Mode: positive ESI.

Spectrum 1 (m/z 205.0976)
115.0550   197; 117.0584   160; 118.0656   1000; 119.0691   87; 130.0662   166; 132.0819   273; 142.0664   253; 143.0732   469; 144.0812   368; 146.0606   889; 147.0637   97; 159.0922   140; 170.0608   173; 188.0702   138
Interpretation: [M+H]+, C11H12N2O2, NC(Cc1c[nH]c2ccccc12)C(=O)O, Tryptophan [level 2]. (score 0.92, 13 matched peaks). tR 60 s.
Peak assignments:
  115.0550 C9H7+
  117.0584 C8H7N+•
  118.0656 C8H8N+ (piece *c1c[nH]c2ccccc12)
  130.0662 C9H8N+ indolylmethyl (quinolinium)
  132.0819 C9H10N+ (piece *Cc1c[nH]c2ccccc12)
  142.0664 C10H8N+
  143.0732 C10H9N+•
  144.0812 C10H10N+
  146.0606 C9H8NO+
  159.0922 C10H11N2+ tryptophan immonium
  170.0608 C11H8NO+

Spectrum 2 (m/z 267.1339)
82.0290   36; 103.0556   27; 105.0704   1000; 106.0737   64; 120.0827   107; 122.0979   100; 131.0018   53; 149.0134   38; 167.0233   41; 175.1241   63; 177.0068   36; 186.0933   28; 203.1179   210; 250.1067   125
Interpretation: C13H19N2O4+ fits the precursor and fragments; [M+H]+ of C13H18N2O4. Structure not assigned. tR 118 s.
Peak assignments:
  105.0704 C8H9+
  122.0979 C8H12N+
  175.1241 C11H15N2+
  203.1179 C12H15N2O+

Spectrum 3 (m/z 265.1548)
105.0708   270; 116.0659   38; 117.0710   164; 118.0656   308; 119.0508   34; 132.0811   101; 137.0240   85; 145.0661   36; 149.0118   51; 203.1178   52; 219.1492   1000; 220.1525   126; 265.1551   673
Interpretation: C14H21N2O3+; most likely C14H20N2O3 as [M+H]+. No structure assigned. Estimated probability 0.85. tR 130 s.
Peak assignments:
  105.0708 C8H9+
  117.0710 C9H9+
  118.0656 C8H8N+
  132.0811 C9H10N+
  137.0240 C7H5O3+
  219.1492 C13H19N2O+
  265.1551 precursor

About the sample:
Sample origin: Ceratotherium simum simum
MS platform: maXis
Study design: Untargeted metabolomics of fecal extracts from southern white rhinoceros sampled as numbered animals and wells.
Material: feces
Method: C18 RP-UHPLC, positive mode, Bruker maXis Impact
Extract: methanol
Dataset: SD Zoo - TheWilds - Maxis
Tags: Rhino, fecal
